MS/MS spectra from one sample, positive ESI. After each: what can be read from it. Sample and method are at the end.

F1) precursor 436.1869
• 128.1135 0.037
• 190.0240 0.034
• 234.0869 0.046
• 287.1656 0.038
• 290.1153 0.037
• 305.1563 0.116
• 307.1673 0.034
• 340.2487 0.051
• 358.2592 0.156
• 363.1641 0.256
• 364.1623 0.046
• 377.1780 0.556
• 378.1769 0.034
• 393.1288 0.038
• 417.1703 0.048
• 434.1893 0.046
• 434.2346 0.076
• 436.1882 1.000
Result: Not annotated. Retention time: 2.7 min.

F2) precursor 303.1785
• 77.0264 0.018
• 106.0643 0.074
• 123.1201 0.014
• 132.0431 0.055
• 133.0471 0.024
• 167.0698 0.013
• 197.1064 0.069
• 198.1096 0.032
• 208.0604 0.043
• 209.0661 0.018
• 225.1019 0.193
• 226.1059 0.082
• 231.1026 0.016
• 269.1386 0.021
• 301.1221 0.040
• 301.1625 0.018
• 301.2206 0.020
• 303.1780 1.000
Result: Unknown. Retention time: 2.8 min.

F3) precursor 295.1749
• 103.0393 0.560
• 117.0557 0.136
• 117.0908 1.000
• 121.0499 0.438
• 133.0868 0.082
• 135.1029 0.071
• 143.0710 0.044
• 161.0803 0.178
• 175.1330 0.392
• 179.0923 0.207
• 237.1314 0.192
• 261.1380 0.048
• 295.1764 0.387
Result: Likely formula C13H26O7 ([M+H]+, ion C13H27O7+). Retention time: 2.9 min.
Peak assignments: 295.1764 precursor; 237.1314 C10H21O6+ (loss of C3H6O); 179.0923 C7H15O5+; 175.1330 C9H19O3+; 161.0803 C7H13O4+; 143.0710 C7H11O3+; 133.0868 C6H13O3+; 121.0499 C4H9O4+; 117.0908 C6H13O2+; 117.0557 C5H9O3+; 103.0393 C4H7O3+

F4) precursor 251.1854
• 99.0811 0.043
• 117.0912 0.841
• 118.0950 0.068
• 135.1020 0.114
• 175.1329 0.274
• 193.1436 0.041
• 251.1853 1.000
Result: Likely formula C12H26O5 ([M+H]+, ion C12H27O5+). Retention time: 2.9 min.
Ranked candidates for C12H26O5 [M+H]+: CC(O)COCC(C)OC(C)COCC(C)O 0.29; Tetrapropylene glycol, CC(O)COC(C)COC(C)COC(C)CO 0.18; CC(O)COC(C)COCC(C)OCC(C)O 0.17; 1-[2-[2-(2-hydroxypropoxy)propoxy]propoxy]propan-2-ol, CC(O)COCC(C)OCC(C)OCC(C)O 0.09; 3-[3-[3-(3-hydroxypropoxy)propoxy]propoxy]propan-1-ol, OCCCOCCCOCCCOCCCO 0.09; something else 0.18
Peak assignments: 251.1853 precursor; 193.1436 C9H21O4+ (loss of C3H6O); 175.1329 C9H19O3+ (loss of C3H8O2); 135.1020 C6H15O3+; 117.0912 C6H13O2+; 99.0811 C6H11O+

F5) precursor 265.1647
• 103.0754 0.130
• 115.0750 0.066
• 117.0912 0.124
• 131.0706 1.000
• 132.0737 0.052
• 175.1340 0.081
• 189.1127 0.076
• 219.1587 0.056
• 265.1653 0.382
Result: Ion formula C12H25O6+; adduct and structure open. Retention time: 2.9 min.
Peak assignments: 265.1653 precursor; 219.1587 C11H23O4+ (loss of CH2O2); 189.1127 C9H17O4+ (loss of C3H8O2); 175.1340 C9H19O3+ (loss of C3H6O3); 131.0706 C6H11O3+; 117.0912 C6H13O2+; 115.0750 C6H11O2+; 103.0754 C5H11O2+

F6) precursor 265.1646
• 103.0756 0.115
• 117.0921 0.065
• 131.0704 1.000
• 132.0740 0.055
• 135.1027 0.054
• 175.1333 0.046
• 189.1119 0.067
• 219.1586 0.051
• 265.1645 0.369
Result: Ion formula C12H25O6+; adduct and structure open. Retention time: 3.0 min.
Peak assignments: 265.1645 precursor; 219.1586 C11H23O4+ (loss of CH2O2); 189.1119 C9H17O4+ (loss of C3H8O2); 175.1333 C9H19O3+ (loss of C3H6O3); 131.0704 C6H11O3+; 117.0921 C6H13O2+; 103.0756 C5H11O2+

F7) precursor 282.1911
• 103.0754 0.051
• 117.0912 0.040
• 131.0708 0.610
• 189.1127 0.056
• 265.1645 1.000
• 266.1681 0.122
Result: Likely formula C12H24O6 ([M+NH4]+, ion C12H28NO6+). Retention time: 3.0 min.
Ranked candidates for C12H24O6 [M+NH4]+: CC(O)COC(C)COC(C)COC(C)C(=O)O (in silico) 0.14; something else 0.86
Peak assignments: 265.1645 C12H25O6+ (loss of NH3); 189.1127 C9H17O4+ (loss of C3H11NO2); 131.0708 C6H11O3+; 117.0912 C6H13O2+; 103.0754 C5H11O2+

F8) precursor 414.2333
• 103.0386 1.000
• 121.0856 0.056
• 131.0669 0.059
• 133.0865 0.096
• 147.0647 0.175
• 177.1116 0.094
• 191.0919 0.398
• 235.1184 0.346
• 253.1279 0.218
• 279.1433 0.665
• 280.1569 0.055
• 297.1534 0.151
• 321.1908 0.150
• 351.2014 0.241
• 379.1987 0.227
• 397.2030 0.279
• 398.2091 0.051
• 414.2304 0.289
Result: Likely formula C17H32O10 ([M+NH4]+, ion C17H36NO10+). Likely class: Carboxylic acids and derivatives. Retention time: 3.1 min.
Peak assignments: 414.2304 precursor; 379.1987 C17H31O9+ (loss of H2O + NH3); 351.2014 C16H31O8+ (loss of CH5NO2); 321.1908 C15H29O7+ (loss of C2H7NO3); 297.1534 C12H25O8+; 279.1433 C12H23O7+; 253.1279 C10H21O7+; 235.1184 C10H19O6+; 191.0919 C8H15O5+; 177.1116 C8H17O4+; 147.0647 C6H11O4+; 133.0865 C6H13O3+; 121.0856 C5H13O3+; 103.0386 C4H7O3+

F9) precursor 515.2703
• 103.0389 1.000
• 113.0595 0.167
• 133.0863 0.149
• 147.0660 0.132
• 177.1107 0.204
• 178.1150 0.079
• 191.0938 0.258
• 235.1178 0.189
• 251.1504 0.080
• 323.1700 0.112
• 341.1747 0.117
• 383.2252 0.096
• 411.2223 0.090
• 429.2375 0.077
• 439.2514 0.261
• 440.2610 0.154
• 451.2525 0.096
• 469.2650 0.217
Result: Likely formula C22H42O13 ([M+H]+, ion C22H43O13+). Likely class: Carboxylic acids and derivatives. Retention time: 3.1 min.
Peak assignments: 469.2650 C21H41O11+ (loss of CH2O2); 451.2525 C21H39O10+ (loss of CH2O2 + H2O); 439.2514 C20H39O10+ (loss of C2H4O3); 411.2223 C18H35O10+; 383.2252 C17H35O9+; 323.1700 C14H27O8+; 251.1504 C11H23O6+; 235.1178 C10H19O6+; 177.1107 C8H17O4+; 147.0660 C6H11O4+; 133.0863 C6H13O3+; 113.0595 C6H9O2+; 103.0389 C4H7O3+

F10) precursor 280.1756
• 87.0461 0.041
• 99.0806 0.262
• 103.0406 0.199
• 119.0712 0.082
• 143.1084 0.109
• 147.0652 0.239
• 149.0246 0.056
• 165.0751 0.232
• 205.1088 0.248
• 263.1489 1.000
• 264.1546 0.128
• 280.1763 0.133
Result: Likely formula C12H22O6 ([M+NH4]+, ion C12H26NO6+). Retention time: 3.2 min.
Peak assignments: 280.1763 precursor; 263.1489 C12H23O6+ (loss of NH3); 165.0751 C6H13O5+; 147.0652 C6H11O4+; 119.0712 C5H11O3+; 99.0806 C6H11O+

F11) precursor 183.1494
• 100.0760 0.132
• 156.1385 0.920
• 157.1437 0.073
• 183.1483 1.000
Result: Likely formula C10H18N2O ([M+H]+, ion C10H19N2O+). Retention time: 3.3 min.
Peak assignments: 183.1483 precursor; 156.1385 C9H18NO+ (loss of HCN); 100.0760 C5H10NO+ (loss of C5H9N)

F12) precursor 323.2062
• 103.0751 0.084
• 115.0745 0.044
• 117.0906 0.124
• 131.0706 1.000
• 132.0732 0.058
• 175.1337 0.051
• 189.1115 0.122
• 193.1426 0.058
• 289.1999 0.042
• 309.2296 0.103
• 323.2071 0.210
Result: Likely formula C15H30O7 ([M+H]+, ion C15H31O7+). Retention time: 3.4 min.
Ranked candidates for C15H30O7 [M+H]+: CC(O)COC(C)COC(C)COC(C)COC(C)C(=O)O (in silico) 0.15; CC(O)COC(C)COC(C)COC(C)COCCC(=O)O 0.03; something else 0.82
Peak assignments: 323.2071 precursor; 193.1426 C9H21O4+; 189.1115 C9H17O4+; 175.1337 C9H19O3+; 131.0706 C6H11O3+; 117.0906 C6H13O2+; 115.0745 C6H11O2+; 103.0751 C5H11O2+

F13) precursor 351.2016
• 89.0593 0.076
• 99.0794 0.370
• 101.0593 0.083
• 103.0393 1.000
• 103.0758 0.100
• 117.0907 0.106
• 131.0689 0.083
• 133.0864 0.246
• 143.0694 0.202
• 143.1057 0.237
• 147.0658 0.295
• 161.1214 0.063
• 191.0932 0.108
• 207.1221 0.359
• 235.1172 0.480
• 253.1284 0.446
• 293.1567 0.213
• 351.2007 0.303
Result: Ion formula C16H31O8+; adduct and structure open. This ion alone may not settle the call. Retention time: 3.5 min.
Peak assignments: 351.2007 precursor; 253.1284 C10H21O7+ (loss of C6H10O); 235.1172 C10H19O6+; 207.1221 C9H19O5+; 147.0658 C6H11O4+; 143.1057 C8H15O2+; 143.0694 C7H11O3+; 133.0864 C6H13O3+; 131.0689 C6H11O3+; 117.0907 C6H13O2+; 103.0758 C5H11O2+; 103.0393 C4H7O3+; 101.0593 C5H9O2+; 99.0794 C6H11O+; 89.0593 C4H9O2+

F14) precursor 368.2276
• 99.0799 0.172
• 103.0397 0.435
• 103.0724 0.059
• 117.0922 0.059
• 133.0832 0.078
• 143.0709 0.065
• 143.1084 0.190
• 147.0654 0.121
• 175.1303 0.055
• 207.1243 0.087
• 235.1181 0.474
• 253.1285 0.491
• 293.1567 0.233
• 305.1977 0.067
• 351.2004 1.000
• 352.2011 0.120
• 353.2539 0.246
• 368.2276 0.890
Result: Likely formula C16H30O8 ([M+NH4]+, ion C16H34NO8+). Retention time: 3.5 min.
Peak assignments: 368.2276 precursor; 351.2004 C16H31O8+ (loss of NH3); 305.1977 C15H29O6+ (loss of CH5NO2); 253.1285 C10H21O7+; 235.1181 C10H19O6+; 147.0654 C6H11O4+; 143.0709 C7H11O3+; 103.0397 C4H7O3+; 99.0799 C6H11O+

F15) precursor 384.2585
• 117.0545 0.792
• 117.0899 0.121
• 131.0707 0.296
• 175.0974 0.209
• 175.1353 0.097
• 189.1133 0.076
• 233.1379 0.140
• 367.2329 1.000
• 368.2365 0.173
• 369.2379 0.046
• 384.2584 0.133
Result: Likely formula C17H34O8 ([M+NH4]+, ion C17H38NO8+). Retention time: 3.6 min.
Ranked candidates for C17H34O8 [M+NH4]+: CC(CO)OCC(C)OCC(C)OCC(C)OCC(C)OCC(=O)O (in silico) 0.09; CC(O)COC(C)COC(C)COC(C)COC(C)COCC(=O)O (in silico) 0.03; something else 0.88
Peak assignments: 384.2584 precursor; 367.2329 C17H35O8+ (loss of NH3); 189.1133 C9H17O4+; 175.0974 C8H15O4+; 131.0707 C6H11O3+; 117.0899 C6H13O2+; 117.0545 C5H9O3+

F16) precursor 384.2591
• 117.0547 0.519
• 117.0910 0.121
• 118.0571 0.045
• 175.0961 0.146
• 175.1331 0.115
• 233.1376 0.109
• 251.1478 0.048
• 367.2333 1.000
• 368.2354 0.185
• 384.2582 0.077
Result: Likely formula C17H34O8 ([M+NH4]+, ion C17H38NO8+). Retention time: 3.6 min.
Ranked candidates for C17H34O8 [M+NH4]+: CC(CO)OCC(C)OCC(C)OCC(C)OCC(C)OCC(=O)O (in silico) 0.09; CC(O)COC(C)COC(C)COC(C)COC(C)COCC(=O)O (in silico) 0.03; something else 0.88
Peak assignments: 384.2582 precursor; 367.2333 C17H35O8+ (loss of NH3); 251.1478 C11H23O6+; 175.1331 C9H19O3+; 175.0961 C8H15O4+; 117.0910 C6H13O2+; 117.0547 C5H9O3+

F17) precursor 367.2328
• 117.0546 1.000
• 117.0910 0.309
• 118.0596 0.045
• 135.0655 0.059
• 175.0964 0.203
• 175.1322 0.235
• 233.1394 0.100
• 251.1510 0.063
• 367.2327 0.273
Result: Likely formula C17H34O8 ([M+H]+, ion C17H35O8+). Retention time: 3.6 min.
Ranked candidates for C17H34O8 [M+H]+: CC(CO)OCC(C)OCC(C)OCC(C)OCC(C)OCC(=O)O (in silico) 0.09; CC(O)COC(C)COC(C)COC(C)COC(C)COCC(=O)O (in silico) 0.07; something else 0.84
Peak assignments: 367.2327 precursor; 233.1394 C11H21O5+; 175.1322 C9H19O3+; 175.0964 C8H15O4+; 135.0655 C5H11O4+; 117.0910 C6H13O2+; 117.0546 C5H9O3+

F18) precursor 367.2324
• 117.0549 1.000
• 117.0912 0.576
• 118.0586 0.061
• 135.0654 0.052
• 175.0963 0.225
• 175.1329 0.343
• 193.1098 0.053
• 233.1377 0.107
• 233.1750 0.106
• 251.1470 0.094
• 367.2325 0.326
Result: Likely formula C17H34O8 ([M+H]+, ion C17H35O8+). Retention time: 3.6 min.
Ranked candidates for C17H34O8 [M+H]+: CC(CO)OCC(C)OCC(C)OCC(C)OCC(C)OCC(=O)O (in silico) 0.09; CC(O)COC(C)COC(C)COC(C)COC(C)COCC(=O)O (in silico) 0.07; something else 0.84
Peak assignments: 367.2325 precursor; 251.1470 C11H23O6+; 233.1750 C12H25O4+; 233.1377 C11H21O5+; 175.1329 C9H19O3+; 175.0963 C8H15O4+; 135.0654 C5H11O4+; 117.0912 C6H13O2+; 117.0549 C5H9O3+

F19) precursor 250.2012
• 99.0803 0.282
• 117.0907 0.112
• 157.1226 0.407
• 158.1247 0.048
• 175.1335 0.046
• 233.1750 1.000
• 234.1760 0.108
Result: Likely formula C12H24O4 ([M+NH4]+, ion C12H28NO4+). Retention time: 3.7 min.
Peak assignments: 233.1750 C12H25O4+ (loss of NH3); 175.1335 C9H19O3+ (loss of C3H9NO); 157.1226 C9H17O2+ (loss of C3H11NO2); 117.0907 C6H13O2+; 99.0803 C6H11O+

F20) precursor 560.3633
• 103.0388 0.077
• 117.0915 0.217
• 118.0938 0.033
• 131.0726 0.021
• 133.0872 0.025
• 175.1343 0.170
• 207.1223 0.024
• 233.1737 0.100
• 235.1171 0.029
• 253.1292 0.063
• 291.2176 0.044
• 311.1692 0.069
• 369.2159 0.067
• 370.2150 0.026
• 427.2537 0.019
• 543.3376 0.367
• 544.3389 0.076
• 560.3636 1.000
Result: Ion formula C25H54NO12+; adduct and structure open. Retention time: 3.9 min.
Peak assignments: 560.3636 precursor; 543.3376 C25H51O12+ (loss of NH3); 427.2537 C19H39O10+; 311.1692 C13H27O8+; 291.2176 C15H31O5+; 253.1292 C10H21O7+; 235.1171 C10H19O6+; 233.1737 C12H25O4+; 207.1223 C9H19O5+; 175.1343 C12H17N+•; 117.0915 C6H13O2+; 103.0388 C4H7O3+

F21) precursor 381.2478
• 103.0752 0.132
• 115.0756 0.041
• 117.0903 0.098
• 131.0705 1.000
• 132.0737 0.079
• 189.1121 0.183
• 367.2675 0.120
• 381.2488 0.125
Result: Likely formula C18H36O8 ([M+H]+, ion C18H37O8+). Likely class: Organooxygen compounds. Retention time: 3.9 min.
Ranked candidates for C18H36O8 [M+H]+: CC(O)COC(C)COC(C)COC(C)COC(C)COC(C)C(=O)O (in silico) 0.15; CC(O)COC(C)COC(C)COC(C)C(=O)OC(C)COC(C)CO 0.09; CC(O)COC(C)COC(C)COC(C)COC(C)COCCC(=O)O 0.04; something else 0.72
Peak assignments: 381.2488 precursor; 189.1121 C9H17O4+; 131.0705 C6H11O3+; 117.0903 C6H13O2+; 115.0756 C6H11O2+; 103.0752 C5H11O2+

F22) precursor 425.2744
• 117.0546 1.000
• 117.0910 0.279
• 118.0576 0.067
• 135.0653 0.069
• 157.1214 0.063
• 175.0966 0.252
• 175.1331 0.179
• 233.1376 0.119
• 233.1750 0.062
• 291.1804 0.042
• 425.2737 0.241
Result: Likely formula C20H40O9 ([M+H]+, ion C20H41O9+). Retention time: 4.0 min.
Ranked candidates for C20H40O9 [M+H]+: CC(O)COC(C)COC(C)COC(C)COC(C)COC(C)COCC(=O)O (in silico) 0.14; CC(CO)OCC(C)OCC(C)OCC(C)OCC(C)OCC(C)OCC(=O)O (in silico) 0.03; something else 0.83
Peak assignments: 425.2737 precursor; 291.1804 C14H27O6+; 233.1750 C12H25O4+; 233.1376 C11H21O5+; 175.1331 C9H19O3+; 175.0966 C8H15O4+; 157.1214 C9H17O2+; 135.0653 C5H11O4+; 117.0910 C6H13O2+; 117.0546 C5H9O3+

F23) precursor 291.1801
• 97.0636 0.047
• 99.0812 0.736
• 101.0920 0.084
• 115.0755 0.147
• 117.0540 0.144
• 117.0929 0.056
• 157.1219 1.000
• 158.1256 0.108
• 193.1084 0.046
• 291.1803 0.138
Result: Ion formula C14H27O6+; adduct and structure open. Retention time: 4.0 min.
Peak assignments: 291.1803 precursor; 193.1084 C8H17O5+ (loss of C6H10O); 157.1219 C9H17O2+; 117.0540 C5H9O3+; 115.0755 C6H11O2+; 99.0812 C6H11O+; 97.0636 C6H9O+

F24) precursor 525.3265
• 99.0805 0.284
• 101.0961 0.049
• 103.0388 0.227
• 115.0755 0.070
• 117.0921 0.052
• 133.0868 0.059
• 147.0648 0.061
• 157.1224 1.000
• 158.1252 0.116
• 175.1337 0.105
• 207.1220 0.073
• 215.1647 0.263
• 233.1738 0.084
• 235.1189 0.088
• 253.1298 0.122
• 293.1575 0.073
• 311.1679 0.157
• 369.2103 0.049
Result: Likely formula C25H48O11 ([M+H]+, ion C25H49O11+). Retention time: 4.7 min.
Peak assignments: 369.2103 C16H33O9+; 311.1679 C13H27O8+; 293.1575 C13H25O7+; 253.1298 C10H21O7+; 235.1189 C10H19O6+; 233.1738 C12H25O4+; 215.1647 C12H23O3+; 207.1220 C9H19O5+; 175.1337 C9H19O3+; 157.1224 C9H17O2+; 147.0648 C6H11O4+; 133.0868 C6H13O3+; 117.0921 C6H13O2+; 115.0755 C6H11O2+; 103.0388 C4H7O3+; 101.0961 C6H13O+; 99.0805 C6H11O+

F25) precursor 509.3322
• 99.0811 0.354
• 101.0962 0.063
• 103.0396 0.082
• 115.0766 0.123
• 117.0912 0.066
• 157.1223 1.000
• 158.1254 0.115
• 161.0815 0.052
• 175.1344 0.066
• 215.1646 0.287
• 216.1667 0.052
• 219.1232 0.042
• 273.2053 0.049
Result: Likely formula C25H48O10 ([M+H]+, ion C25H49O10+). Retention time: 5.2 min.
Peak assignments: 273.2053 C15H29O4+; 219.1232 C10H19O5+; 215.1646 C12H23O3+; 161.0815 C7H13O4+; 157.1223 C9H17O2+; 117.0912 C6H13O2+; 103.0396 C4H7O3+; 101.0962 C6H13O+; 99.0811 C6H11O+

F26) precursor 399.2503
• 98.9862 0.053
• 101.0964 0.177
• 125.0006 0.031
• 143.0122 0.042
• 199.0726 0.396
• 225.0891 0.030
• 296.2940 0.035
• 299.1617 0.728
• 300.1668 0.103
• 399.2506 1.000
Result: Formula C18H39O7P, ion [M+H]+. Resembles Tri(butoxyethyl)phosphate (CCCCOCCOP(=O)(OCCOCCCC)OCCOCCCC) but not peak for peak; possibly an isomer. The spectrum does not separate it from CCCCOC(C)OP(=O)(OC(C)OCCCC)OC(C)OCCCC. Retention time: 6.3 min.
Peak assignments: 399.2506 precursor; 299.1617 C12H28O6P+; 225.0891 C8H18O5P+; 199.0726 C6H16O5P+; 125.0006 C2H6O4P+; 101.0964 C6H13O+

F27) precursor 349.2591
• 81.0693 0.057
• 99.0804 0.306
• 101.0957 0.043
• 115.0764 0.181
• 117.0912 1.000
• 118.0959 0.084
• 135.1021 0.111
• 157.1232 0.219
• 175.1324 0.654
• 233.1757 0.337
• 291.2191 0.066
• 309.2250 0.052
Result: Ion formula C18H37O6+; adduct and structure open. Retention time: 6.7 min.
Peak assignments: 309.2250 C15H33O6+ (loss of C3H4); 233.1757 C12H25O4+; 175.1324 C9H19O3+; 157.1232 C9H17O2+; 135.1021 C6H15O3+; 117.0912 C6H13O2+; 115.0764 C6H11O2+; 101.0957 C6H13O+; 99.0804 C6H11O+; 81.0693 C6H9+

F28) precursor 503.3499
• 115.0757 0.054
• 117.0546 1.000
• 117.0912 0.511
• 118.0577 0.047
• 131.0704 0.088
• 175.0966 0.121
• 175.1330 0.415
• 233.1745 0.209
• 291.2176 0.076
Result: No confident match or formula. Retention time: 6.8 min.

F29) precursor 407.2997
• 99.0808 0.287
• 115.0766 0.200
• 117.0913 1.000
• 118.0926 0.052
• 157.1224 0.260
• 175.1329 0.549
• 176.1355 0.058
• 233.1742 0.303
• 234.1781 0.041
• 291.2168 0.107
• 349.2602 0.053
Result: Ion formula C21H43O7+; adduct and structure open. Likely class: Organooxygen compounds. Retention time: 7.2 min.
Ranked candidates: PPG (7), CC(O)COC(C)COC(C)COC(C)COC(C)COC(C)COC(C)CO as [M+H-H2O]+ 0.07; C=CCOCC(C)OCC(C)OCC(C)OCC(C)OCC(C)OCC(C)O as [M+H]+ 0.03; something else 0.90
Peak assignments: 349.2602 C18H37O6+ (loss of C3H6O); 291.2168 C15H31O5+; 233.1742 C12H25O4+; 175.1329 C9H19O3+; 157.1224 C9H17O2+; 117.0913 C6H13O2+; 99.0808 C6H11O+

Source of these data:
Instrument: maXis
Study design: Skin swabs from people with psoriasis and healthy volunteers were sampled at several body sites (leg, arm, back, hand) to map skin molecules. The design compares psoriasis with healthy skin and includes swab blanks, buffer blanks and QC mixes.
Run type: blank
Dataset: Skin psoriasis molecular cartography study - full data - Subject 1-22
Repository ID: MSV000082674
